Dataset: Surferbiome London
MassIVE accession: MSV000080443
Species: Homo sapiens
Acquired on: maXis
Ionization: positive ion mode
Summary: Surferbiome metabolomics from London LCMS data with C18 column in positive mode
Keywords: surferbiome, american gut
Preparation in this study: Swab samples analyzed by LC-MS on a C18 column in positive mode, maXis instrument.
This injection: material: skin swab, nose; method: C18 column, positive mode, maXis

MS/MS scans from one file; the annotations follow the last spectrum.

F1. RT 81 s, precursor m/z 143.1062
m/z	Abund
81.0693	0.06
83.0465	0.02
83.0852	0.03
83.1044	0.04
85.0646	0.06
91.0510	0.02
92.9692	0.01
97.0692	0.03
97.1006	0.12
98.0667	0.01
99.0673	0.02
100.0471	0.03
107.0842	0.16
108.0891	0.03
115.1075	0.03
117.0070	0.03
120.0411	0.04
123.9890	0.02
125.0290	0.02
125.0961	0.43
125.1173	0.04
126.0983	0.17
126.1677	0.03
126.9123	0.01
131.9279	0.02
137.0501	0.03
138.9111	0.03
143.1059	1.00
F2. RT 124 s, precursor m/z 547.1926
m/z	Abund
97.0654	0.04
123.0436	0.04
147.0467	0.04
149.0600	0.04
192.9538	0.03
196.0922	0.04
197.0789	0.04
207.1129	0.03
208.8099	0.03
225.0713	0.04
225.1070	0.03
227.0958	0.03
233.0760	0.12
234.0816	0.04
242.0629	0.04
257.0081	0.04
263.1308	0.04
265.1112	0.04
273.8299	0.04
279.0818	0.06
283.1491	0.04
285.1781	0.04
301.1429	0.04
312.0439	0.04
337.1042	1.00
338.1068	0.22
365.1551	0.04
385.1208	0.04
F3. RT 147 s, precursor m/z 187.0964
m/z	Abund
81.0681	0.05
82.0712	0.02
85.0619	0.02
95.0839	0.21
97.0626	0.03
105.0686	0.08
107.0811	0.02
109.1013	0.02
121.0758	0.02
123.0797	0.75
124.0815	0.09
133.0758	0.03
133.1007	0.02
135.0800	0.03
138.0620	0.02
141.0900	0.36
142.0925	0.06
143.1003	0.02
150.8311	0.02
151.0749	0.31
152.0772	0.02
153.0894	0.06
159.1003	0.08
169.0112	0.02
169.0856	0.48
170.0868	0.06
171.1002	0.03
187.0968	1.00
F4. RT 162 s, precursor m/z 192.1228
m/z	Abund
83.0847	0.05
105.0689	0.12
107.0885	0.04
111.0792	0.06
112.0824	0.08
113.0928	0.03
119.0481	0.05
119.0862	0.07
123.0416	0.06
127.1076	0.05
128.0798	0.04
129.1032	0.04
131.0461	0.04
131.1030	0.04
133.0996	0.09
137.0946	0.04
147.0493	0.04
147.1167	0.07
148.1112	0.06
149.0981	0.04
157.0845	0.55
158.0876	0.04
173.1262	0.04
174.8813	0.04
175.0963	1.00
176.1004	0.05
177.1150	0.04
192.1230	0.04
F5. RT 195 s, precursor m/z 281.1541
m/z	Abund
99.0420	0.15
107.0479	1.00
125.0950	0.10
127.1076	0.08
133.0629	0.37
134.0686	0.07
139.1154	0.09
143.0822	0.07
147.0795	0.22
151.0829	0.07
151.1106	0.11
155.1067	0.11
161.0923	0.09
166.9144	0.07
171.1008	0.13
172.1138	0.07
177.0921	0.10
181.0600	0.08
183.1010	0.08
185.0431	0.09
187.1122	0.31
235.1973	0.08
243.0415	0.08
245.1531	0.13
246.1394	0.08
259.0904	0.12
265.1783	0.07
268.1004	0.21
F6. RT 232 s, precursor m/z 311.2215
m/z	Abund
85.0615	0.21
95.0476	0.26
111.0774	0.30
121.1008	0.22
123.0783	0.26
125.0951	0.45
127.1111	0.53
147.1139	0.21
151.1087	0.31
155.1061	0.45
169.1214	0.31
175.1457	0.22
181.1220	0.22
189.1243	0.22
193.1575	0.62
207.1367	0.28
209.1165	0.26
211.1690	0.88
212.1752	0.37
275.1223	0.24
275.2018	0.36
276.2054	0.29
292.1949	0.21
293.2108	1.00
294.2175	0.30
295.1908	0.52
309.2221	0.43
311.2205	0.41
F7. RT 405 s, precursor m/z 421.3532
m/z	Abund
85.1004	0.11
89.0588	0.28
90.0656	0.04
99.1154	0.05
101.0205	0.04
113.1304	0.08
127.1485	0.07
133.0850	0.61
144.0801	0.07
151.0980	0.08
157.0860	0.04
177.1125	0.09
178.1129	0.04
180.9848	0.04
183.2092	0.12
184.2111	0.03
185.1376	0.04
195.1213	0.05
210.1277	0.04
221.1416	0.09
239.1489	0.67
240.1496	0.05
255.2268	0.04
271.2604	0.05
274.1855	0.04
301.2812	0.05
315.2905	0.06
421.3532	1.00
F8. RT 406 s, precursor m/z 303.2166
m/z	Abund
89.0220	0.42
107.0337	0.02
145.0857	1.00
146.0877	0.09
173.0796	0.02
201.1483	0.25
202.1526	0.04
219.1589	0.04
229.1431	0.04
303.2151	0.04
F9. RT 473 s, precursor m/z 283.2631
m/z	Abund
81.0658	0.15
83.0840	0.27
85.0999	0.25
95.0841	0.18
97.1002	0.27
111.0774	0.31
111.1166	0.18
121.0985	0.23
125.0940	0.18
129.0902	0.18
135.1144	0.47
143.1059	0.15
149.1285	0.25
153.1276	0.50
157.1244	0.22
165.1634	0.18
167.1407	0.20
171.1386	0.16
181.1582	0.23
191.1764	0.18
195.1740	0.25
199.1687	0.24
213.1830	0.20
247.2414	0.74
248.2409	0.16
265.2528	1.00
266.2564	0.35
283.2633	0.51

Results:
F1 (143.1062): The ion is C8H15O2+.
Peak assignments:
  m/z 81.0693 C6H9+
  m/z 83.0852 C6H11+
  m/z 85.0646 C5H9O+
  m/z 97.1006 C7H13+
  m/z 107.0842 C8H11+
  m/z 125.0961 C8H13O+
  m/z 143.1059 C8H15O2+ precursor
Ranked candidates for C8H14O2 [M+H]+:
  CCCC1CCCC(=O)O1 (9%)
  4,6-dimethyloxepan-2-one, CC1COC(=O)CC(C)C1 (9%)
  gamma-Octanolactone, CCCCC1CCC(=O)O1 (7%)
  none of these (75%)
F2 (547.1926): Not annotated.
F3 (187.0964): The ion is C9H15O4+.
Peak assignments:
  m/z 105.0686 C8H9+
  m/z 123.0797 C8H11O+
  m/z 141.0900 C8H13O2+
  m/z 151.0749 C9H11O2+
  m/z 159.1003 C8H15O3+
  m/z 169.0856 C9H13O3+
  m/z 187.0968 C9H15O4+ precursor
F4 (192.1228): The ion is C8H18NO4+.
Peak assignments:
  m/z 83.0847 C6H11+
  m/z 111.0792 C7H11O+
  m/z 157.0845 C8H13O3+
  m/z 175.0963 C8H15O4+
  m/z 192.1230 C8H18NO4+ precursor
Ranked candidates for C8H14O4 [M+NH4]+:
  Suberic acid, O=C(O)CCCCCCC(=O)O (24%)
  none of these (76%)
F5 (281.1541): The ion is C19H21O2+.
Peak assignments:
  m/z 107.0479 C7H7O+
  m/z 125.0950 C8H13O+
  m/z 147.0795 C10H11O+
  m/z 151.1106 C10H15O+
  m/z 155.1067 C9H15O2+
  m/z 187.1122 C13H15O+
F6 (311.2215): The ion is C18H31O4+.
Peak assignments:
  m/z 121.1008 C9H13+
  m/z 125.0951 C8H13O+
  m/z 127.1111 C8H15O+
  m/z 155.1061 C9H15O2+
  m/z 169.1214 C10H17O2+
  m/z 181.1220 C11H17O2+
  m/z 193.1575 C13H21O+
  m/z 207.1367 C13H19O2+
  m/z 209.1165 C12H17O3+
  m/z 211.1690 C13H23O2+
  m/z 293.2108 C18H29O3+
  m/z 294.2175 C18H30O3+•
  m/z 295.1908 C17H27O4+
  m/z 311.2205 C18H31O4+ precursor
F7 (421.3532): Likely formula C23H48O6 ([M+H]+, ion C23H49O6+). Likely class: Organooxygen compounds.
Peak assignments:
  m/z 85.1004 C6H13+
  m/z 99.1154 C7H15+
  m/z 127.1485 C9H19+
  m/z 157.0860 C8H13O3+
  m/z 183.2092 C13H27+
  m/z 195.1213 C8H19O5+
  m/z 239.1489 C10H23O6+
  m/z 271.2604 C17H35O2+
  m/z 421.3532 C23H49O6+ precursor
Ranked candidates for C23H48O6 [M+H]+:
  2-[2-[2-[2-(2-tridecoxyethoxy)ethoxy]ethoxy]ethoxy]ethanol, CCCCCCCCCCCCCOCCOCCOCCOCCOCCO (46%)
  CC(C)CC(C)CC(C)CC(C)COCCOCCOCCOCCOCCO (4%)
  CC(C)CC(C)CCCC(C)CCOCCOCCOCCOCCOCCO (3%)
  none of these (47%)
F8 (303.2166): Likely formula C16H30O5 ([M+H]+, ion C16H31O5+). Likely class: Fatty Acyls.
Peak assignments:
  m/z 89.0220 C3H5O3+
  m/z 145.0857 C7H13O3+
  m/z 201.1483 C11H21O3+
  m/z 219.1589 C11H23O4+
  m/z 303.2151 C16H31O5+ precursor
Ranked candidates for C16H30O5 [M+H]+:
  dibutyl 2-butoxybutanedioate, CCCCOC(=O)CC(OCCCC)C(=O)OCCCC (50%)
  bis(2-methylpropyl) 2-(2-methylpropoxy)butanedioate, CC(C)COC(=O)CC(OCC(C)C)C(=O)OCC(C)C (15%)
  none of these (35%)
F9 (283.2631): The ion is C18H35O2+. Likely class: Fatty Acyls.
Peak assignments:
  m/z 85.0999 C6H13+
  m/z 97.1002 C7H13+
  m/z 111.1166 C8H15+
  m/z 129.0902 C7H13O2+
  m/z 143.1059 C8H15O2+
  m/z 153.1276 C10H17O+
  m/z 165.1634 C12H21+
  m/z 181.1582 C12H21O+
  m/z 195.1740 C13H23O+
  m/z 199.1687 C12H23O2+
  m/z 213.1830 C13H25O2+
  m/z 247.2414 C18H31+
  m/z 265.2528 C18H33O+
  m/z 283.2633 C18H35O2+ precursor
